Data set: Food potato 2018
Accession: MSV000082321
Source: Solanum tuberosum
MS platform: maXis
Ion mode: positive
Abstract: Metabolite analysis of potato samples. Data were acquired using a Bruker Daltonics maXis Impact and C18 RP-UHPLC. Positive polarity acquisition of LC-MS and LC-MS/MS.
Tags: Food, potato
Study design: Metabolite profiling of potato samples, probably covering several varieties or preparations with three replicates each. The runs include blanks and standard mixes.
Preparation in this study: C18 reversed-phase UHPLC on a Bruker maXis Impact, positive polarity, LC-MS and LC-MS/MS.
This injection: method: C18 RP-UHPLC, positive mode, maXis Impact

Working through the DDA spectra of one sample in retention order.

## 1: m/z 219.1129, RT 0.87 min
109.0283 22 C6H5O2+ loss of C6H10N2
109.0532 19
109.0751 29 C6H9N2+ loss of C6H6O2
133.0770 21
134.0602 24 C8H8NO+ loss of C4H7NO
148.0748 47 C9H10NO+ loss of C3H5NO
159.0916 32 C10H11N2+ loss of C2H4O2
160.0992 100 C10H12N2+•
173.1072 41 C11H13N2+ loss of CH2O2
176.0705 52 C10H10NO2+ loss of C2H5N
Interpretation: Ion formula C12H15N2O2+; adduct and structure open. Confidence 0.99.

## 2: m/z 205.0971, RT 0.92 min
115.0541 21 C9H7+ loss of C2H6N2O2
118.0648 100 C8H8N+ (*c1c[nH]c2ccccc12)
130.0649 19 C9H8N+ indolylmethyl (quinolinium)
132.0807 33 C9H10N+ (*Cc1c[nH]c2ccccc12)
142.0646 26 C10H8N+ loss of CH5NO2
143.0726 53 C10H9N+•
144.0799 47 C10H10N+ loss of CH3NO2
146.0597 88 C9H8NO+ loss of C2H5NO
159.0910 16 C10H11N2+ tryptophan immonium
170.0595 17 C11H8NO+ loss of H2O + NH3
Interpretation: Tryptophan, C11H12N2O2, [M+H]+, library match (level 2). SMILES NC(Cc1c[nH]c2ccccc12)C(=O)O Regioisomers cannot be ruled out by MS2.

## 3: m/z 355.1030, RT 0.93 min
117.0327 4 C8H5O+
135.0443 16 C8H7O2+
145.0280 14 C9H5O2+
163.0386 100 C9H7O3+ loss of C7H12O6
164.0421 8
Interpretation: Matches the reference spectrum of Chlorogenic Acid. Formula C16H18O9, ion [M+H]+, structure O=C(C=Cc1ccc(O)c(O)c1)OC1CC(O)(C(=O)O)CC(O)C1O. The spectrum does not separate it from Cryptochlorogenic acid (O=C(C=Cc1ccc(O)c(O)c1)OC1C(O)CC(O)(C(=O)O)CC1O).

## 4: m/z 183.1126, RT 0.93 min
107.0599 28 C6H7N2+ loss of C3H8O2
108.0680 59 C6H8N2+•
109.0759 98 C6H9N2+ loss of C3H6O2
121.0754 60 C7H9N2+ loss of C2H6O2
122.0837 28 C7H10N2+•
132.0680 100 C8H8N2+•
133.0730 24
145.0755 26
147.0909 71 C9H11N2+ loss of 2 H2O
165.1019 28 C9H13N2O+ loss of H2O
Interpretation: Ion C9H15N2O2+, likely [M+H]+ of C9H14N2O2; structure open. Likely class: Diazines. Confidence 0.98.

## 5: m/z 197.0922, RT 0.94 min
80.0489 11 C5H6N+ loss of C4H7NO3
87.0449 16
118.0649 26 C8H8N+ loss of CH5NO3
136.0749 100 C8H10NO+ loss of CH3NO2
137.0788 10
147.0907 13
149.1075 17
151.0850 9
162.0551 22 C9H8NO2+ loss of H2O + NH3
195.1111 9
Interpretation: Ion C9H13N2O3+, likely [M+H]+ of C9H12N2O3; structure open. Confidence 0.88.

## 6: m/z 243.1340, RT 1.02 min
125.1068 13 C7H13N2+ loss of C4H6O4
136.0985 34 C8H12N2+•
137.0706 77 C7H9N2O+ loss of C4H10O3
137.1049 11
149.1079 13 C9H13N2+ loss of C2H6O4
152.0942 100 C8H12N2O+•
153.1014 50 C8H13N2O+ loss of C3H6O3
165.1023 52 C9H13N2O+ loss of C2H6O3
207.1129 11 C11H15N2O2+ loss of 2 H2O
243.1331 25 C11H19N2O4+ precursor
Interpretation: Ion C11H19N2O4+, likely [M+H]+ of C11H18N2O4; structure open. Likely class: Diazines. Confidence 0.99.

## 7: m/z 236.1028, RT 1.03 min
107.0603 34 C6H7N2+ loss of C5H7NO3
109.0764 15 C6H9N2+ loss of C5H5NO3
125.0708 56 C6H9N2O+ loss of C5H5NO2
146.0607 29 C9H8NO+ loss of C2H6N2O2
147.0650 20
148.0755 23 C9H10NO+ loss of C2H4N2O2
162.1021 80 C9H12N3+ loss of C2H2O3
190.0977 100 C10H12N3O+ loss of CH2O2
191.0808 55 C10H11N2O2+ loss of CH3NO
236.1010 47 C11H14N3O3+ precursor
Interpretation: Best ion formula, uncertain: C11H14N3O3+. Confidence 0.62.

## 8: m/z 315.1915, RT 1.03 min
123.0914 11 C7H11N2+ loss of C8H16O5
137.1069 26 C8H13N2+ loss of C7H14O5
179.1175 12 C10H15N2O+ loss of C5H12O4
197.1288 11 C10H17N2O2+ loss of C5H10O3
223.1438 17 C12H19N2O2+ loss of C3H8O3
237.1600 41 C13H21N2O2+ loss of C2H6O3
267.1701 12 C14H23N2O3+ loss of CH4O2
279.1698 11 C15H23N2O3+ loss of 2 H2O
297.1808 29 C15H25N2O4+ loss of H2O
315.1917 100 C15H27N2O5+ precursor
Interpretation: Ion C15H27N2O5+, likely [M+H]+ of C15H26N2O5; structure open. Confidence 0.77.

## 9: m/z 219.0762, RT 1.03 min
106.0648 7 C7H8N+ loss of C4H3NO3
117.0574 32 C8H7N+•
118.0648 84 C8H8N+ loss of C3H3NO3
133.0755 7 C8H9N2+ loss of C3H2O3
134.0593 12 C8H8NO+ loss of C3H3NO2
146.0596 100 C9H8NO+ loss of C2H3NO2
147.0656 16
148.0741 11
174.0539 16 C10H8NO2+ loss of CH3NO
191.0816 9 C10H11N2O2+ loss of CO
Interpretation: Ion C11H11N2O3+, likely [M+H]+ of C11H10N2O3; structure open. Confidence 0.97.

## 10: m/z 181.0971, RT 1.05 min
107.0603 5 C6H7N2+ loss of C3H6O2
121.0759 60 C7H9N2+ loss of C2H4O2
122.0829 19 C7H10N2+•
133.0757 100 C8H9N2+ loss of CH4O2
134.0786 8
135.0913 25 C8H11N2+ loss of CH2O2
Interpretation: Ion formula C9H13N2O2+; adduct and structure open. Confidence 1.00.

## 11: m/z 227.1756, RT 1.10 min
95.0609 10 C5H7N2+ loss of C7H16O2
96.0686 14
109.0760 11 C6H9N2+ loss of C6H14O2
123.0918 8 C7H11N2+ loss of C5H12O2
135.0913 40
151.1229 15 C9H15N2+ loss of C3H8O2
153.1021 100 C8H13N2O+ loss of C4H10O
171.1133 9 C8H15N2O2+ loss of C4H8
209.1643 40 C12H21N2O+ loss of H2O
227.1758 52 C12H23N2O2+ precursor
Interpretation: Ion formula C12H23N2O2+; adduct and structure open. Likely class: Azoles. Confidence 0.99.

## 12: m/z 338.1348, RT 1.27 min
124.0393 9 C6H6NO2+
191.1161 8
194.0820 44
209.0915 53 C10H13N2O3+ loss of C5H7NO3
210.0759 100 C10H12NO4+ loss of C5H8N2O2
211.0796 10
247.1073 18 C13H15N2O3+ loss of C2H5NO3
293.1145 10
321.1110 21
336.1638 13
Interpretation: Ion formula C15H20N3O6+; adduct and structure open. Likely class: Carboxylic acids and derivatives. Confidence 0.97.

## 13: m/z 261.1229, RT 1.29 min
118.0651 57 C8H8N+ loss of C6H9NO3
132.0802 27 C9H10N+ loss of C5H7NO3
143.0727 22 C10H9N+•
144.0802 37 C10H10N+ loss of C4H7NO3
146.0598 100 C9H8NO+ loss of C5H9NO2
147.0903 14
158.0833 18 C10H10N2+•
170.0631 14
188.0702 39 C11H10NO2+ loss of C3H7NO
259.1437 14
Interpretation: Ion formula C14H17N2O3+; adduct and structure open. Likely class: Indoles and derivatives. Confidence 1.00.

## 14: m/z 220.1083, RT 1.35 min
107.0603 11 C6H7N2+ loss of C5H7NO2
133.0640 19 C9H9O+ loss of C2H5N3O
134.0703 33 C7H8N3+ loss of C4H6O2
146.0712 40 C8H8N3+ loss of C3H6O2
147.0885 17
148.0752 12
174.1028 12 C10H12N3+ loss of CH2O2
202.0975 100 C11H12N3O+ loss of H2O
203.0981 10
220.1076 16 C11H14N3O2+ precursor
Interpretation: Ion C11H14N3O2+, likely [M+H]+ of C11H13N3O2; structure open. Confidence 0.97.

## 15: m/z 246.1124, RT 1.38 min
107.0489 100 C7H7O+ loss of C7H9NO2
108.0521 5
122.0600 19 C7H8NO+ loss of C7H8O2
159.0895 6
160.0850 7
184.0985 7
201.1029 8
205.1075 5
213.1013 5
228.1038 8
Interpretation: Ion formula C14H16NO3+; adduct and structure open. Confidence 0.96.

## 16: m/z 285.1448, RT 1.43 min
147.0921 45 C9H11N2+ loss of C4H10O5
149.1076 100 C9H13N2+ loss of C4H8O5
161.1073 81 C10H13N2+ loss of C3H8O5
175.1230 61 C11H15N2+ loss of C2H6O5
177.1019 41 C10H13N2O+ loss of C3H8O4
203.1185 83 C12H15N2O+ loss of CH6O4
207.1125 31 C11H15N2O2+ loss of C2H6O3
221.1280 55 C12H17N2O2+ loss of CH2O2 + H2O
249.1231 39 C13H17N2O3+ loss of 2 H2O
267.1353 49
Interpretation: Ion C13H21N2O5+, likely [M+H]+ of C13H20N2O5; structure open. Confidence 0.93.

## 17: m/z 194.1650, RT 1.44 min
80.0489 15 C5H6N+ loss of C6H14N2
121.0749 36 C7H9N2+ loss of C4H11N
122.0843 100 C7H10N2+•
123.0902 26
133.0758 15
135.0915 36 C8H11N2+ loss of C3H9N
139.0852 11
149.1072 13 C9H13N2+ loss of C2H7N
177.1388 64 C11H17N2+ loss of NH3
178.1427 11
Interpretation: Ion C11H20N3+, likely [M+H]+ of C11H19N3; structure open. Confidence 0.97.

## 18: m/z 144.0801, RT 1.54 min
103.0534 19 C8H7+ loss of C2H3N
115.0534 35 C9H7+ loss of CH3N
116.0605 10
117.0587 15
118.0629 7
127.0537 9 C10H7+ loss of NH3
128.0493 26 C9H6N+ loss of CH4
129.0531 7
142.0651 25
144.0793 100 C10H10N+ precursor
Interpretation: Ion formula C10H10N+; adduct and structure open. Likely class: Indoles and derivatives. Confidence 1.00.

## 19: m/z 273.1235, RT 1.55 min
93.0566 9
95.0609 7 C5H7N2+ loss of C10H10O3
109.0761 12 C6H9N2+ loss of C9H8O3
120.0682 29 C7H8N2+•
121.0752 11 C7H9N2+ loss of C8H8O3
125.0468 100 C6H7NO2+•
166.0741 12 C8H10N2O2+•
169.0772 9
227.1185 27 C14H15N2O+ loss of CH2O2
273.1235 92 C15H17N2O3+ precursor
Interpretation: Ion C15H17N2O3+, likely [M+H]+ of C15H16N2O3; structure open. Confidence 0.94.

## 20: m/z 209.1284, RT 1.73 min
108.0680 23 C6H8N2+•
109.0757 27 C6H9N2+ loss of C5H8O2
120.0673 10 C7H8N2+•
121.0759 11 C7H9N2+ loss of C4H8O2
125.0468 100 C6H7NO2+•
147.0914 17 C9H11N2+ loss of C2H6O2
148.0984 10 C9H12N2+•
149.1073 17 C9H13N2+ loss of C2H4O2
163.1229 98 C10H15N2+ loss of CH2O2
209.1283 82 C11H17N2O2+ precursor
Interpretation: Ion formula C11H17N2O2+; adduct and structure open. Likely class: Carboxylic acids and derivatives. Confidence 0.99.

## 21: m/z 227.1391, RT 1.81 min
122.0835 14 C7H10N2+•
135.0915 11 C8H11N2+ loss of C3H8O3
136.0991 31 C8H12N2+•
137.1071 100 C8H13N2+ loss of C3H6O3
148.0990 12 C9H12N2+•
149.1069 44 C9H13N2+ loss of C2H6O3
161.1067 21 C10H13N2+ loss of CH6O3
163.1229 35 C10H15N2+ loss of CH2O2 + H2O
191.1181 28 C11H15N2O+ loss of 2 H2O
227.1388 18 C11H19N2O3+ precursor
Interpretation: Ion C11H19N2O3+, likely [M+H]+ of C11H18N2O3; structure open. Likely class: Diazines. Confidence 1.00.

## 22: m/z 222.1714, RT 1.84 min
121.0756 16 C7H9N2+ loss of C4H11N3
122.0838 16 C7H10N2+•
139.0867 10
163.1227 100 C10H15N2+ loss of CH5N3
164.1259 9
Interpretation: Ion C11H20N5+, likely [M+H]+ of C11H19N5; structure open. Likely class: Diazines. Confidence 0.99.

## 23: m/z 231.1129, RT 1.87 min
130.0650 18 C9H8N+ indolylmethyl (quinolinium)
143.0722 57 C10H9N+•
144.0790 15
146.0586 13
154.0643 10 C11H8N+ loss of C2H7NO2
156.0795 11 C11H10N+ loss of C2H5NO2
157.0875 18 C11H11N+•
158.0964 100 C11H12N+ loss of C2H3NO2
159.0992 12
168.0805 27 C12H10N+ loss of CH5NO2
Interpretation: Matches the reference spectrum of Tetrahydroharman-3-carboxylic acid. Formula C13H14N2O2, ion [M+H]+, structure c12ccccc1c1c([nH]2)C(C)NC(C(=O)O)C1.

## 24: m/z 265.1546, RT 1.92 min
117.0330 29 C8H5O+ loss of C6H16N2O2
123.0432 9
134.0361 6
145.0278 100 C9H5O2+ loss of C5H16N2O
146.0329 9
149.0604 24 C9H9O2+ loss of C5H12N2O
163.0395 5 C9H7O3+ loss of C5H14N2
177.0546 94 C10H9O3+ loss of C4H12N2
178.0565 7
Interpretation: Formula C14H20N2O3, ion [M+H]+. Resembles Feruloylputrescine (COc1cc(C=CC(=O)NCCCCN)ccc1O) but not peak for peak; possibly an isomer. (Phenylpropanoids and polyketides / Cinnamic acids and derivatives)

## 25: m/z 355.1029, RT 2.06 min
117.0332 4 C8H5O+
135.0439 15 C8H7O2+
145.0282 14 C9H5O2+
163.0389 100 C9H7O3+ loss of C7H12O6
164.0422 8
Interpretation: [M+H]+ of Chlorogenic Acid (C16H18O9); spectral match. O=C(C=Cc1ccc(O)c(O)c1)OC1CC(O)(C(=O)O)CC(O)C1O Ambiguous: Cryptochlorogenic acid (O=C(C=Cc1ccc(O)c(O)c1)OC1C(O)CC(O)(C(=O)O)CC1O) fits too. Compound class: Organic oxygen compounds / Organooxygen compounds.

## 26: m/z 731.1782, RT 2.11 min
163.0387 28 C9H7O3+
164.0418 6
374.0761 6
377.0844 100
378.0872 18
Interpretation: Ion formula C32H36NaO18+; adduct and structure open. Likely class: Organooxygen compounds. Confidence 1.00.

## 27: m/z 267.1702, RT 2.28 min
112.1114 35 C7H14N+ loss of C7H9NO3
123.0439 36 C7H7O2+ loss of C7H16N2O
133.0756 100 C8H9N2+ loss of C6H14O3
135.0430 35 C8H7O2+ loss of C6H16N2O
163.0392 74
175.0865 75
193.0977 47 C10H13N2O2+ loss of C4H10O
222.1117 32 C12H16NO3+ loss of C2H7N
249.1590 51 C14H21N2O2+ loss of H2O
267.1679 25 C14H23N2O3+ precursor
Interpretation: Level 4: C14H23N2O3+.

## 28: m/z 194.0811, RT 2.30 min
80.0494 50 C5H6N+ loss of C5H6O3
87.0441 31 C4H7O2+ loss of C6H5NO
108.0447 91 C6H6NO+ loss of C4H6O2
118.0638 30
120.0807 35 C8H10N+ loss of C2H2O3
132.0797 14 C9H10N+ loss of CH2O3
133.0525 12 C8H7NO+•
136.0752 100 C8H10NO+ loss of C2H2O2
148.0756 37 C9H10NO+ loss of CH2O2
166.0850 40 C9H12NO2+ loss of CO
Interpretation: Ion formula C10H12NO3+; adduct and structure open. Confidence 0.99.

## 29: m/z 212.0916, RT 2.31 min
80.0496 12 C5H6N+ loss of C5H8O4
87.0442 15 C4H7O2+ loss of C6H7NO2
108.0442 32 C6H6NO+ loss of C4H8O3
118.0646 17 C8H8N+ loss of C2H6O4
120.0804 17 C8H10N+ loss of C2H4O4
136.0753 100 C8H10NO+ loss of C2H4O3
148.0757 28 C9H10NO+ loss of CH2O2 + H2O
164.0697 12 C9H10NO2+ loss of CH4O2
166.0857 78 C9H12NO2+ loss of CH2O2
167.0891 8
Interpretation: Ion C10H14NO4+, likely [M+H]+ of C10H13NO4; structure open. Confidence 0.96.
Ranked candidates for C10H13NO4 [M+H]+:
4-[2-formyl-5-(hydroxymethyl)pyrrol-1-yl]butanoic acid, O=Cc1ccc(CO)n1CCCC(=O)O 0.33
2-[2-formyl-5-(hydroxymethyl)pyrrol-1-yl]butanoic acid, CCC(C(=O)O)n1c(C=O)ccc1CO 0.04
not listed 0.63

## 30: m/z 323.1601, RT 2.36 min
117.0331 15 C8H5O+
145.0279 71 C9H5O2+ loss of C7H18N2O3
146.0322 6
149.0590 13 C9H9O2+ loss of C7H14N2O3
159.0924 5 C10H11N2+ loss of C6H12O5
177.0544 100 C10H9O3+ loss of C6H14N2O2
178.0578 10
321.1478 5
321.1820 5
Interpretation: Ion C16H23N2O5+, likely [M+H]+ of C16H22N2O5; structure open. Likely class: Cinnamic acids and derivatives. Confidence 0.95.
Ranked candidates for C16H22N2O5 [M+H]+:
Feruloyl lysine, COc1cc(C=CC(=O)NCCCCC(N)C(=O)O)ccc1O (in silico) 0.12
COc1cc(C=CC(=O)NC(CCCCN)C(=O)O)ccc1O (in silico) 0.03
not listed 0.85
